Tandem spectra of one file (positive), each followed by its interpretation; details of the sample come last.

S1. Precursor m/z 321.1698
83.0491 / 1526 <C5H7O+>
105.0699 / 1343 <C8H9+>
107.0853 / 1870 <C8H11+>
109.0648 / 1511 <C7H9O+>
119.0856 / 1324 <C9H11+>
121.1013 / 1429
123.0805 / 1478 <C8H11O+>
131.0858 / 1316 <C10H11+>
133.1013 / 1396
135.0806 / 1389 <C9H11O+>
137.0967 / 1302 <C9H13O+>
145.1011 / 1877
147.1170 / 1262 <C11H15+>
149.0961 / 1615 <C10H13O+>
157.1015 / 1728 <C12H13+>
159.1168 / 1474 <C12H15+>
161.0960 / 1598 <C11H13O+>
171.1175 / 1673 <C13H15+>
173.0962 / 1538 <C12H13O+>
173.1327 / 1902 <C13H17+>
175.1121 / 1297 <C12H15O+>
191.1074 / 1377 <C12H15O2+>
197.1327 / 1537 <C15H17+>
201.1276 / 1686 <C14H17O+>
203.1069 / 1400 <C13H15O2+>
215.1443 / 1887
229.1591 / 1251 <C16H21O+ (C2H4O4 lost)>
243.1381 / 1891 <C16H19O2+ (C2H6O3 lost)>
257.1538 / 3501 <C17H21O2+ (CH2O2 + H2O lost)>
261.1481 / 1804 <C16H21O3+ (C2H4O2 lost)>
275.1645 / 2383 <C17H23O3+ (CH2O2 lost)>
285.1485 / 3361 <C18H21O3+ (2 H2O lost)>
303.1234 / 1326
303.1590 / 6518 <C18H23O4+ (H2O lost)>
303.1978 / 2468
321.1694 / 9999 <precursor>
Assignment: Ion C18H25O5+, likely [M+H]+ of C18H24O5; structure open. Elutes at 362 s.

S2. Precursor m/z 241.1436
81.0700 / 4141 <C6H9+>
85.0649 / 4315 <C5H9O+>
93.0699 / 2203 <C7H9+>
95.0856 / 3735 <C7H11+>
97.0648 / 3869 <C6H9O+>
99.0441 / 1931 <C5H7O2+>
105.0697 / 2867 <C8H9+>
107.0855 / 6837 <C8H11+>
109.0649 / 2939 <C7H9O+>
109.1012 / 5613 <C8H13+>
119.0161 / 8443
119.0855 / 3040 <C9H11+>
121.1012 / 9999
123.0805 / 5395 <C8H11O+>
123.1168 / 9416 <C9H15+>
125.0961 / 5288 <C8H13O+>
131.0853 / 1608 <C10H11+>
133.1014 / 2017
135.0804 / 2151 <C9H11O+>
135.1168 / 1888 <C10H15+>
137.0962 / 3013 <C9H13O+>
139.0755 / 1925 <C8H11O2+>
145.1012 / 2961
151.0753 / 1804 <C9H11O2+ (C4H10O2 lost)>
159.1171 / 1945 <C12H15+ (CH6O4 lost)>
163.1117 / 4406 <C11H15O+ (C2H6O3 lost)>
165.0730 / 7974
165.0906 / 3551 <C10H13O2+ (C3H8O2 lost)>
173.1326 / 2074
177.1275 / 2636 <C12H17O+ (CH2O2 + H2O lost)>
181.1223 / 5234 <C11H17O2+ (C2H4O2 lost)>
191.1431 / 2947
195.1374 / 1615 <C12H19O2+ (CH2O2 lost)>
205.1223 / 3943 <C13H17O2+ (2 H2O lost)>
223.1140 / 1777
223.1326 / 6072 <C13H19O3+ (H2O lost)>
Assignment: Ion C13H21O4+, likely [M+H]+ of C13H20O4; structure open. Elutes at 362 s.

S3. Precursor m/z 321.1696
81.0701 / 1184 <C6H9+>
93.0702 / 1218 <C7H9+>
95.0855 / 1205 <C7H11+>
105.0698 / 1413 <C8H9+>
107.0855 / 1710 <C8H11+>
109.0651 / 1354 <C7H9O+>
119.0856 / 1445 <C9H11+>
121.0648 / 1344 <C8H9O+>
121.1012 / 1338
123.0804 / 1307 <C8H11O+>
133.1013 / 1498
145.1012 / 1697
149.0966 / 1197 <C10H13O+>
151.0757 / 1332 <C9H11O2+>
157.1016 / 1852 <C12H13+>
159.1167 / 1678 <C12H15+>
161.0964 / 1312 <C11H13O+>
171.1168 / 1549 <C13H15+>
173.0961 / 1577 <C12H13O+>
197.1324 / 1365 <C15H17+>
201.1273 / 1599 <C14H17O+>
211.1477 / 1221 <C16H19+>
215.1434 / 1842 <C15H19O+>
217.1226 / 1222 <C14H17O2+>
229.1221 / 1279 <C15H17O2+ (C3H8O3 lost)>
239.1434 / 1177 <C17H19O+ (CH6O4 lost)>
243.1379 / 2153 <C16H19O2+ (C2H6O3 lost)>
245.1172 / 1485 <C15H17O3+ (C3H8O2 lost)>
257.1534 / 2986 <C17H21O2+ (CH2O2 + H2O lost)>
261.1475 / 1658
275.1639 / 2380 <C17H23O3+ (CH2O2 lost)>
285.1486 / 2971 <C18H21O3+ (2 H2O lost)>
303.1222 / 1402
303.1587 / 5790 <C18H23O4+ (H2O lost)>
303.1949 / 1393
321.1691 / 9999 <precursor>
Assignment: Ion formula C18H25O5+; adduct and structure open. Elutes at 356 s.

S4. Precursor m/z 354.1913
107.0855 / 753 <C8H11+>
109.0648 / 779 <C7H9O+>
159.1169 / 761 <C12H15+>
161.0960 / 704 <C11H13O+>
171.1167 / 917 <C13H15+>
185.1325 / 958 <C14H17+>
191.1068 / 726 <C12H15O2+>
199.1116 / 735
201.1270 / 1218 <C14H17O+>
213.1273 / 883 <C15H17O+>
217.1232 / 1759 <C14H17O2+>
227.1424 / 1014 <C16H19O+>
229.1584 / 1396 <C16H21O+>
231.1379 / 1401 <C15H19O2+>
245.1167 / 1859 <C15H17O3+>
245.1533 / 1892 <C16H21O2+>
255.1387 / 1584 <C17H19O2+ (CH9NO4 lost)>
257.1536 / 768 <C17H21O2+ (CH7NO4 lost)>
259.1331 / 1212 <C16H19O3+ (C2H9NO3 lost)>
263.1276 / 4567 <C15H19O4+ (C3H9NO2 lost)>
273.1486 / 4819 <C17H21O3+ (CH7NO3 lost)>
275.1637 / 748 <C17H23O3+ (CH5NO3 lost)>
277.1436 / 1103 <C16H21O4+ (C2H7NO2 lost)>
283.1328 / 1100 <C18H19O3+ (H9NO3 lost)>
291.1224 / 848 <C16H19O5+ (C2H9NO lost)>
291.1590 / 3664 <C17H23O4+ (CH5NO2 lost)>
301.1431 / 3698 <C18H21O4+ (2 H2O + NH3 lost)>
301.1794 / 1545
319.1182 / 732
319.1545 / 8578 <C18H23O5+ (H2O + NH3 lost)>
319.1902 / 1478
336.1835 / 1059
336.2181 / 718
337.1276 / 1094
337.1642 / 9999 <C18H25O6+ (NH3 lost)>
354.1872 / 1304 <precursor>
Assignment: Ion formula C18H28NO6+; adduct and structure open. Elutes at 359 s.

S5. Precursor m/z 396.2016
95.0492 / 1876 <C6H7O+>
107.0857 / 1194 <C8H11+>
119.0856 / 1064 <C9H11+>
133.1013 / 1196
145.1013 / 1057
147.0805 / 1074 <C10H11O+>
157.1014 / 1485 <C12H13+>
159.1167 / 1214 <C12H15+>
171.1168 / 1041 <C13H15+>
199.1111 / 1026 <C14H15O+>
213.1281 / 953 <C15H17O+>
227.1431 / 928 <C16H19O+>
255.1380 / 1084 <C17H19O2+>
257.1535 / 1001 <C17H21O2+>
259.1327 / 970 <C16H19O3+>
269.1536 / 1566 <C18H21O2+>
273.1485 / 1087 <C17H21O3+>
287.1638 / 1122 <C18H23O3+>
297.1478 / 2727 <C19H21O3+ (CH9NO4 lost)>
299.1645 / 1534 <C19H23O3+ (CH7NO4 lost)>
301.1440 / 1356 <C18H21O4+ (C2H9NO3 lost)>
315.1584 / 4943 <C19H23O4+ (CH7NO3 lost)>
317.1743 / 992 <C19H25O4+ (CH5NO3 lost)>
319.1546 / 1743 <C18H23O5+ (C2H7NO2 lost)>
325.1436 / 1643 <C20H21O4+ (H9NO3 lost)>
333.1327 / 1457 <C18H21O6+ (C2H9NO lost)>
333.1699 / 2522 <C19H25O5+ (CH5NO2 lost)>
343.1537 / 5908 <C20H23O5+ (2 H2O + NH3 lost)>
343.1909 / 1896
361.1262 / 1584
361.1648 / 9999 <C20H25O6+ (H2O + NH3 lost)>
361.2021 / 1581
378.1924 / 928 <C20H28NO6+ (H2O lost)>
379.1364 / 1625
379.1755 / 7367 <C20H27O7+ (NH3 lost)>
396.2028 / 3183 <precursor>
Assignment: Ion formula C20H30NO7+; adduct and structure open. Elutes at 365 s.

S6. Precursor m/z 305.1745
97.0649 / 1664 <C6H9O+>
105.0699 / 1650 <C8H9+>
107.0856 / 2351 <C8H11+>
109.0649 / 2405 <C7H9O+>
119.0857 / 1708 <C9H11+>
121.0652 / 2029 <C8H9O+>
123.0805 / 4890 <C8H11O+>
133.1013 / 1792
135.0804 / 2370 <C9H11O+>
143.0856 / 1575 <C11H11+>
147.0802 / 2287 <C10H11O+>
151.0757 / 1882 <C9H11O2+>
157.1016 / 1975 <C12H13+>
159.0807 / 1575 <C11H11O+>
159.1169 / 2129 <C12H15+>
161.0961 / 1808 <C11H13O+>
171.1167 / 2383 <C13H15+>
185.0963 / 1737 <C13H13O+>
185.1326 / 2020 <C14H17+>
187.1119 / 2193 <C13H15O+>
199.1119 / 5932 <C14H15O+>
199.1481 / 1819 <C15H19+>
201.1276 / 2250 <C14H17O+>
203.1069 / 1819 <C13H15O2+>
213.1277 / 1885 <C15H17O+ (C3H8O3 lost)>
225.1269 / 2095 <C16H17O+ (C2H8O3 lost)>
227.1431 / 2199 <C16H19O+ (C2H6O3 lost)>
241.1585 / 2198 <C17H21O+ (CH2O2 + H2O lost)>
243.1381 / 9999 <C16H19O2+ (C2H6O2 lost)>
245.1530 / 2832 <C16H21O2+ (C2H4O2 lost)>
259.1329 / 1701 <C16H19O3+ (C2H6O lost)>
259.1688 / 2289 <C17H23O2+ (CH2O2 lost)>
269.1535 / 3127 <C18H21O2+ (2 H2O lost)>
287.1280 / 2073
287.1643 / 5937 <C18H23O3+ (H2O lost)>
305.1746 / 9530 <precursor>
Assignment: Ion formula C18H25O4+; adduct and structure open. Elutes at 359 s.

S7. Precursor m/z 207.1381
79.0545 / 256
81.0702 / 511 <C6H9+>
85.0285 / 9999 <C4H5O2+>
91.0542 / 411 <C7H7+>
93.0701 / 269
95.0492 / 247
95.0857 / 348
105.0699 / 687 <C8H9+>
107.0855 / 697 <C8H11+>
109.0648 / 611 <C7H9O+ (C6H10O lost)>
109.1013 / 307
119.0855 / 1040 <C9H11+ (C4H8O2 lost)>
121.0646 / 240
121.1012 / 701
123.0807 / 810 <C8H11O+ (C5H8O lost)>
123.1168 / 4453 <C9H15+ (C4H4O2 lost)>
131.0856 / 581 <C10H11+ (C3H8O2 lost)>
133.0648 / 249
133.1012 / 576
137.0964 / 342
143.0856 / 313
145.1011 / 426
147.0806 / 1016 <C10H11O+ (C3H8O lost)>
147.1169 / 1047 <C11H15+ (C2H4O2 lost)>
149.0961 / 2822 <C10H13O+ (C3H6O lost)>
151.0754 / 984 <C9H11O2+ (C4H8 lost)>
161.0962 / 609 <C11H13O+ (C2H6O lost)>
161.1323 / 763 <C12H17+ (CH2O2 lost)>
163.1117 / 229
165.0909 / 220
165.1277 / 607 <C11H17O+ (C2H2O lost)>
171.1167 / 316
189.0543 / 415
189.0907 / 946
189.1272 / 936 <C13H17O+ (H2O lost)>
207.1379 / 5761 <precursor>
Assignment: Ion formula C13H19O2+; adduct and structure open. Elutes at 357 s.

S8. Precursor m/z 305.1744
95.0491 / 864 <C6H7O+>
107.0855 / 916 <C8H11+>
109.0648 / 1094 <C7H9O+>
119.0855 / 946 <C9H11+>
133.1012 / 893
135.0803 / 1268 <C9H11O+>
137.0597 / 1516 <C8H9O2+>
145.1010 / 1078
149.0963 / 873 <C10H13O+>
157.1014 / 984 <C12H13+>
159.1170 / 1045 <C12H15+>
161.0962 / 1542 <C11H13O+>
169.1226 / 991 <C10H17O2+>
171.1170 / 832 <C13H15+>
173.0958 / 1058 <C12H13O+>
173.1324 / 834 <C13H17+>
175.1116 / 931 <C12H15O+>
185.1326 / 938 <C14H17+>
187.1123 / 1587 <C13H15O+>
189.0906 / 1181 <C12H13O2+>
199.1120 / 957 <C14H15O+>
199.1481 / 922 <C15H19+>
201.1276 / 1304 <C14H17O+>
203.1067 / 1479 <C13H15O2+>
203.1434 / 823 <C14H19O+>
225.1271 / 1296 <C16H17O+ (C2H8O3 lost)>
227.1432 / 2910 <C16H19O+ (C2H6O3 lost)>
229.1231 / 928 <C15H17O2+ (C3H8O2 lost)>
241.1591 / 1492 <C17H21O+ (CH2O2 + H2O lost)>
245.1537 / 1842 <C16H21O2+ (C2H4O2 lost)>
247.1331 / 1737 <C15H19O3+ (C3H6O lost)>
259.1685 / 1099 <C17H23O2+ (CH2O2 lost)>
269.1535 / 2409 <C18H21O2+ (2 H2O lost)>
287.1291 / 822
287.1641 / 4267 <C18H23O3+ (H2O lost)>
305.1743 / 9999 <precursor>
Assignment: Ion formula C18H25O4+; adduct and structure open. Elutes at 371 s.

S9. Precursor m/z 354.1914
107.0855 / 878 <C8H11+>
109.1012 / 1025 <C8H13+>
119.0857 / 859 <C9H11+>
133.1013 / 1348
147.1169 / 861 <C11H15+>
159.1169 / 922 <C12H15+>
171.1168 / 1363 <C13H15+>
173.0965 / 923 <C12H13O+>
175.1121 / 976 <C12H15O+>
185.1325 / 1100 <C14H17+>
187.1117 / 848 <C13H15O+>
215.1432 / 841 <C15H19O+>
217.1222 / 1025 <C14H17O2+>
227.1423 / 1280 <C16H19O+>
231.1381 / 1629 <C15H19O2+>
245.1531 / 1854 <C16H21O2+>
255.1380 / 1744 <C17H19O2+ (CH9NO4 lost)>
257.1542 / 885 <C17H21O2+ (CH7NO4 lost)>
259.1326 / 1415 <C16H19O3+ (C2H9NO3 lost)>
259.1696 / 835 <C17H23O2+ (CH5NO4 lost)>
273.1483 / 3855 <C17H21O3+ (CH7NO3 lost)>
273.1834 / 971
275.1643 / 1064 <C17H23O3+ (CH5NO3 lost)>
277.1438 / 1077 <C16H21O4+ (C2H7NO2 lost)>
283.1329 / 1289 <C18H19O3+ (H9NO3 lost)>
283.1693 / 1032
291.1589 / 3964 <C17H23O4+ (CH5NO2 lost)>
301.1432 / 5322 <C18H21O4+ (2 H2O + NH3 lost)>
301.1790 / 1981
319.1192 / 859
319.1539 / 9999 <C18H23O5+ (H2O + NH3 lost)>
319.1903 / 2430
336.1843 / 1044
337.1285 / 1070
337.1641 / 9848 <C18H25O6+ (NH3 lost)>
354.1924 / 1640 <precursor>
Assignment: Ion formula C18H28NO6+; adduct and structure open. Elutes at 370 s.

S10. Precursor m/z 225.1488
81.0701 / 863 <C6H9+>
83.0493 / 502 <C5H7O+>
85.0285 / 5927 <C4H5O2+>
91.0541 / 284
93.0698 / 371
95.0856 / 1098 <C7H11+>
97.0647 / 651 <C6H9O+>
99.0440 / 916 <C5H7O2+>
105.0699 / 539 <C8H9+>
107.0856 / 1510 <C8H11+>
109.0649 / 2241 <C7H9O+>
109.1012 / 820 <C8H13+>
119.0856 / 684 <C9H11+>
121.1012 / 2176
123.0805 / 2235 <C8H11O+>
123.1168 / 4372 <C9H15+>
125.0961 / 710 <C8H13O+>
133.1011 / 463
137.0961 / 464 <C9H13O+ (C4H8O2 lost)>
139.1118 / 446 <C9H15O+ (C4H6O2 lost)>
141.0910 / 7724 <C8H13O2+ (C5H8O lost)>
147.1168 / 901 <C11H15+ (C2H6O3 lost)>
149.0962 / 3527 <C10H13O+ (C3H8O2 lost)>
151.0755 / 1102 <C9H11O2+ (C4H10O lost)>
161.0962 / 293
161.1324 / 972 <C12H17+ (CH2O2 + H2O lost)>
165.0913 / 438 <C10H13O2+ (C3H8O lost)>
165.1275 / 666 <C11H17O+ (C2H4O2 lost)>
167.1066 / 823 <C10H15O2+ (C3H6O lost)>
169.0862 / 1584 <C9H13O3+ (C4H8 lost)>
179.1069 / 472 <C11H15O2+ (C2H6O lost)>
179.1428 / 360
183.1377 / 286
189.1275 / 1433 <C13H17O+ (2 H2O lost)>
207.1381 / 9999 <C13H19O2+ (H2O lost)>
225.1484 / 3066 <precursor>
Assignment: Ion formula C13H21O3+; adduct and structure open. Elutes at 358 s.

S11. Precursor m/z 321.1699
93.0701 / 1628 <C7H9+>
95.0856 / 1656 <C7H11+>
105.0698 / 1675 <C8H9+>
107.0855 / 1987 <C8H11+>
109.0648 / 1479 <C7H9O+>
119.0856 / 1936 <C9H11+>
123.0807 / 1496 <C8H11O+>
131.0858 / 1554 <C10H11+>
133.1012 / 1417
135.0806 / 1665 <C9H11O+>
145.1012 / 2571
157.1011 / 2429 <C12H13+>
159.1169 / 1728 <C12H15+>
161.0960 / 1645 <C11H13O+>
163.0755 / 1279 <C10H11O2+>
171.1171 / 1654 <C13H15+>
173.0966 / 1766 <C12H13O+>
175.1120 / 1866 <C12H15O+>
177.0907 / 1307 <C11H13O2+>
187.1116 / 1699 <C13H15O+>
190.0859 / 2230
197.1323 / 1986 <C15H17+>
201.0911 / 1510 <C13H13O2+>
215.1438 / 1666 <C15H19O+>
217.1225 / 2121 <C14H17O2+>
229.1582 / 1372 <C16H21O+ (C2H4O4 lost)>
243.1383 / 2209 <C16H19O2+ (C2H6O3 lost)>
257.1535 / 3757 <C17H21O2+ (CH2O2 + H2O lost)>
261.1487 / 2348 <C16H21O3+ (C2H4O2 lost)>
275.1638 / 3010 <C17H23O3+ (CH2O2 lost)>
285.1486 / 4367 <C18H21O3+ (2 H2O lost)>
285.1846 / 1407
289.1531 / 1468
303.1589 / 6796 <C18H23O4+ (H2O lost)>
303.1950 / 1243
321.1691 / 9999 <precursor>
Assignment: Ion formula C18H25O5+; adduct and structure open. Elutes at 368 s.

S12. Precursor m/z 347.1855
81.0700 / 735 <C6H9+>
83.0493 / 757 <C5H7O+>
95.0493 / 669 <C6H7O+>
95.0855 / 895 <C7H11+>
105.0700 / 743 <C8H9+>
107.0854 / 900 <C8H11+>
109.0648 / 987 <C7H9O+>
119.0856 / 910 <C9H11+>
135.0805 / 871 <C9H11O+>
143.0857 / 885 <C11H11+>
145.1014 / 1036
147.0804 / 701 <C10H11O+>
157.1014 / 863 <C12H13+>
159.1171 / 793 <C12H15+>
161.0961 / 779 <C11H13O+>
169.1013 / 783 <C13H13+>
171.1165 / 1127 <C13H15+>
181.1015 / 770 <C14H13+>
183.1169 / 902 <C14H15+>
213.1277 / 854 <C15H17O+>
227.1435 / 679 <C16H19O+>
240.0894 / 1295
241.1227 / 753 <C16H17O2+>
241.1586 / 937 <C17H21O+>
255.1122 / 1606
269.1545 / 951 <C18H21O2+ (C2H6O3 lost)>
283.1334 / 886 <C18H19O3+ (C2H8O2 lost)>
283.1688 / 1467 <C19H23O2+ (CH2O2 + H2O lost)>
287.1646 / 862 <C18H23O3+ (C2H4O2 lost)>
297.1238 / 1263
301.1435 / 778 <C18H21O4+ (C2H6O lost)>
301.1797 / 1351 <C19H25O3+ (CH2O2 lost)>
311.1632 / 1311 <C20H23O3+ (2 H2O lost)>
329.1391 / 1073
329.1751 / 2868 <C20H25O4+ (H2O lost)>
347.1846 / 9999 <precursor>
Assignment: Ion formula C20H27O5+; adduct and structure open. Elutes at 362 s.

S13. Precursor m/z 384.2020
107.0855 / 1252 <C8H11+>
119.0856 / 1157 <C9H11+>
123.0805 / 1216 <C8H11O+>
133.1010 / 1106
145.1014 / 1064
159.1170 / 1011 <C12H15+>
161.0958 / 988 <C11H13O+>
173.0965 / 1145 <C12H13O+>
185.1325 / 1047 <C14H17+>
187.1124 / 1197 <C13H15O+>
191.1067 / 1097 <C12H15O2+>
215.1433 / 989 <C15H19O+>
231.1381 / 1291 <C15H19O2+>
243.1378 / 2013 <C16H19O2+>
257.1540 / 1749 <C17H21O2+>
261.1482 / 1477 <C16H21O3+>
267.1367 / 1055
275.1270 / 1169 <C16H19O4+>
285.1481 / 3115 <C18H21O3+ (CH9NO4 lost)>
285.1837 / 1161
287.1635 / 1240 <C18H23O3+ (CH7NO4 lost)>
289.1430 / 1711 <C17H21O4+ (C2H9NO3 lost)>
303.1230 / 1193 <C17H19O5+ (C2H11NO2 lost)>
303.1589 / 4931 <C18H23O4+ (CH7NO3 lost)>
307.1530 / 1261 <C17H23O5+ (C2H7NO2 lost)>
313.1423 / 2505
313.1792 / 1339
321.1331 / 1333 <C17H21O6+ (C2H9NO lost)>
321.1691 / 2522 <C18H25O5+ (CH5NO2 lost)>
331.1537 / 7128 <C19H23O5+ (2 H2O + NH3 lost)>
331.1899 / 2159
349.1268 / 1700
349.1645 / 9999 <C19H25O6+ (H2O + NH3 lost)>
349.2016 / 1689
367.1367 / 2353
367.1758 / 4807 <C19H27O7+ (NH3 lost)>
Assignment: Ion C19H30NO7+, likely [M+NH4]+ of C19H26O7; structure open. Elutes at 355 s.

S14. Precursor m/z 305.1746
107.0856 / 1501 <C8H11+>
109.0650 / 2080 <C7H9O+>
119.0855 / 1656 <C9H11+>
123.0806 / 1402 <C8H11O+>
131.0859 / 1407 <C10H11+>
133.1015 / 1549
145.1012 / 2337
147.0807 / 1692 <C10H11O+>
149.0959 / 1396 <C10H13O+>
157.1013 / 1954 <C12H13+>
159.0804 / 1479 <C11H11O+>
159.1170 / 2035 <C12H15+>
161.0965 / 1695 <C11H13O+>
171.1168 / 1933 <C13H15+>
173.0962 / 1825 <C12H13O+>
185.1323 / 1543 <C14H17+>
187.1116 / 1781 <C13H15O+>
199.1119 / 3630 <C14H15O+>
199.1486 / 1606 <C15H19+>
201.1276 / 1462 <C14H17O+>
203.1067 / 1372 <C13H15O2+>
213.1270 / 1579 <C15H17O+ (C3H8O3 lost)>
217.1225 / 1348 <C14H17O2+ (C4H8O2 lost)>
225.1276 / 5141 <C16H17O+ (C2H8O3 lost)>
227.1433 / 3042 <C16H19O+ (C2H6O3 lost)>
229.1231 / 1463 <C15H17O2+ (C3H8O2 lost)>
241.1229 / 1345 <C16H17O2+ (C2H8O2 lost)>
241.1592 / 1756 <C17H21O+ (CH2O2 + H2O lost)>
243.1380 / 5224 <C16H19O2+ (C2H6O2 lost)>
245.1535 / 3000 <C16H21O2+ (C2H4O2 lost)>
259.1316 / 1603
259.1689 / 2627 <C17H23O2+ (CH2O2 lost)>
269.1538 / 2654 <C18H21O2+ (2 H2O lost)>
287.1280 / 2673
287.1641 / 9999 <C18H23O3+ (H2O lost)>
305.1748 / 8554 <precursor>
Assignment: Ion formula C18H25O4+; adduct and structure open. Elutes at 353 s.

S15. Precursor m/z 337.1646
81.0700 / 2093 <C6H9+>
95.0856 / 2544 <C7H11+>
97.0650 / 1783 <C6H9O+>
105.0702 / 2193 <C8H9+>
107.0855 / 2658 <C8H11+>
109.0647 / 1748 <C7H9O+>
119.0857 / 2265 <C9H11+>
121.1016 / 2158
123.0804 / 1750 <C8H11O+>
133.1008 / 2232
135.0806 / 1865 <C9H11O+>
145.1011 / 2419
157.1013 / 2092 <C12H13+>
161.0957 / 1864 <C11H13O+>
171.1165 / 2335 <C13H15+>
175.1120 / 1755 <C12H15O+>
185.1324 / 1977 <C14H17+>
189.0909 / 1703 <C12H13O2+>
189.1278 / 1767 <C13H17O+>
191.1070 / 1820 <C12H15O2+>
199.1476 / 1880 <C15H19+>
213.1272 / 2959 <C15H17O+>
227.1437 / 1715 <C16H19O+>
231.1378 / 2373 <C15H19O2+>
241.1214 / 1769 <C16H17O2+ (C2H8O4 lost)>
245.1541 / 1930 <C16H21O2+ (C2H4O4 lost)>
255.1379 / 2646 <C17H19O2+ (CH6O4 lost)>
259.1318 / 2462
273.1484 / 5175 <C17H21O3+ (CH2O2 + H2O lost)>
277.1432 / 2524 <C16H21O4+ (C2H4O2 lost)>
291.1582 / 3425 <C17H23O4+ (CH2O2 lost)>
301.1430 / 5258 <C18H21O4+ (2 H2O lost)>
301.1796 / 3215
319.1537 / 9008 <C18H23O5+ (H2O lost)>
319.1906 / 2761
337.1636 / 9999 <precursor>
Assignment: Ion C18H25O6+, likely [M+H]+ of C18H24O6; structure open. Elutes at 354 s.

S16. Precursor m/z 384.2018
93.0701 / 1023 <C7H9+>
101.0598 / 1199 <C5H9O2+>
107.0859 / 1011 <C8H11+>
109.0649 / 1058 <C7H9O+>
121.1012 / 1097
133.1014 / 1344
145.1011 / 1022
157.1010 / 1150 <C12H13+>
161.0957 / 1091 <C11H13O+>
165.0914 / 1080 <C10H13O2+>
171.1168 / 1063 <C13H15+>
183.1174 / 1027 <C14H15+>
201.1278 / 1045 <C14H17O+>
205.1228 / 1124 <C13H17O2+>
243.1382 / 1305 <C16H19O2+>
257.1540 / 2593 <C17H21O2+>
259.1688 / 1011 <C17H23O2+>
261.1491 / 1045 <C16H21O3+>
267.1373 / 1227 <C18H19O2+>
275.1643 / 1575 <C17H23O3+>
285.1486 / 3117 <C18H21O3+ (CH9NO4 lost)>
285.1834 / 1433
289.1431 / 1581 <C17H21O4+ (C2H9NO3 lost)>
303.1588 / 5219 <C18H23O4+ (CH7NO3 lost)>
307.1536 / 1174 <C17H23O5+ (C2H7NO2 lost)>
313.1456 / 1774
313.1786 / 1586
321.1327 / 1560 <C17H21O6+ (C2H9NO lost)>
321.1697 / 4372 <C18H25O5+ (CH5NO2 lost)>
331.1539 / 5556 <C19H23O5+ (2 H2O + NH3 lost)>
331.1904 / 2462
349.1266 / 1914
349.1648 / 9999 <C19H25O6+ (H2O + NH3 lost)>
349.2015 / 1573
367.1374 / 2055
367.1758 / 4272 <C19H27O7+ (NH3 lost)>
Assignment: Ion C19H30NO7+, likely [M+NH4]+ of C19H26O7; structure open. Elutes at 367 s.

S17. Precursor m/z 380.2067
83.0494 / 1249 <C5H7O+>
96.0807 / 2685
105.0702 / 1107 <C8H9+>
107.0858 / 1534 <C8H11+>
145.1015 / 1354
159.1171 / 1240 <C12H15+>
171.1170 / 1365 <C13H15+>
173.0961 / 1308 <C12H13O+>
183.1168 / 1310 <C14H15+>
185.0959 / 1265 <C13H13O+>
187.1120 / 1366 <C13H15O+>
199.1121 / 1196 <C14H15O+>
255.1382 / 1571 <C17H19O2+>
257.1539 / 1340 <C17H21O2+>
267.1373 / 1304 <C18H19O2+>
271.1332 / 1709 <C17H19O3+>
271.1694 / 2190 <C18H23O2+>
281.1539 / 2612 <C19H21O2+ (CH9NO4 lost)>
285.1485 / 1567 <C18H21O3+ (C2H9NO3 lost)>
299.1272 / 1971 <C18H19O4+ (C2H11NO2 lost)>
299.1641 / 3322 <C19H23O3+ (CH7NO3 lost)>
303.1588 / 1546 <C18H23O4+ (C2H7NO2 lost)>
309.1482 / 1112 <C20H21O3+ (H9NO3 lost)>
316.1598 / 1265
317.1383 / 4016 <C18H21O5+ (C2H9NO lost)>
317.1749 / 3654 <C19H25O4+ (CH5NO2 lost)>
327.1226 / 1219
327.1590 / 4882 <C20H23O4+ (2 H2O + NH3 lost)>
327.1956 / 1214
345.1332 / 4958
345.1698 / 9999 <C20H25O5+ (H2O + NH3 lost)>
345.2092 / 856
362.1589 / 2330
362.1987 / 2046
363.1428 / 7333
363.1814 / 7895 <C20H27O6+ (NH3 lost)>
Assignment: Ion formula C20H30NO6+; adduct and structure open. Elutes at 356 s.

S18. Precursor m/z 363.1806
81.0700 / 941 <C6H9+>
93.0699 / 1002 <C7H9+>
95.0492 / 968 <C6H7O+>
95.0855 / 970 <C7H11+>
105.0699 / 1334 <C8H9+>
107.0854 / 1169 <C8H11+>
109.0648 / 962 <C7H9O+>
109.1013 / 1098 <C8H13+>
119.0859 / 1142 <C9H11+>
133.1009 / 1159
135.0806 / 876 <C9H11O+>
145.1009 / 925
149.0964 / 919 <C10H13O+>
159.0804 / 897 <C11H11O+>
159.1167 / 1022 <C12H15+>
161.0959 / 883 <C11H13O+>
171.1170 / 1074 <C13H15+>
177.0910 / 897 <C11H13O2+>
181.0861 / 970 <C10H13O3+>
211.1487 / 1036 <C16H19+>
229.1224 / 958 <C15H17O2+>
243.1382 / 967 <C16H19O2+>
257.1534 / 915 <C17H21O2+>
271.1333 / 869 <C17H19O3+ (C3H8O3 lost)>
271.1688 / 1022 <C18H23O2+ (C2H4O4 lost)>
281.1529 / 1405 <C19H21O2+ (CH6O4 lost)>
285.1482 / 1184 <C18H21O3+ (C2H6O3 lost)>
299.1643 / 2512 <C19H23O3+ (CH2O2 + H2O lost)>
303.1565 / 1159
309.1482 / 900 <C20H21O3+ (3 H2O lost)>
317.1382 / 988 <C18H21O5+ (C2H6O lost)>
317.1746 / 1518 <C19H25O4+ (CH2O2 lost)>
327.1588 / 2342 <C20H23O4+ (2 H2O lost)>
345.1697 / 3925 <C20H25O5+ (H2O lost)>
345.2067 / 933
363.1793 / 9999 <precursor>
Assignment: Ion formula C20H27O6+; adduct and structure open. Elutes at 356 s.

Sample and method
Source given for the study: environmental samples
Instrument: Q Exactive
Study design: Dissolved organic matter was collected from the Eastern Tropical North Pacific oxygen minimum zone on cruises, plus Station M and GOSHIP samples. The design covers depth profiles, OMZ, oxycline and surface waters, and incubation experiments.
Extract: solid phase extraction (PPL), methanol
Material: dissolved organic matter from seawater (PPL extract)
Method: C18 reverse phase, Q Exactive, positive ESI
Study: Lab ETNP 2017 and 2018
Accession: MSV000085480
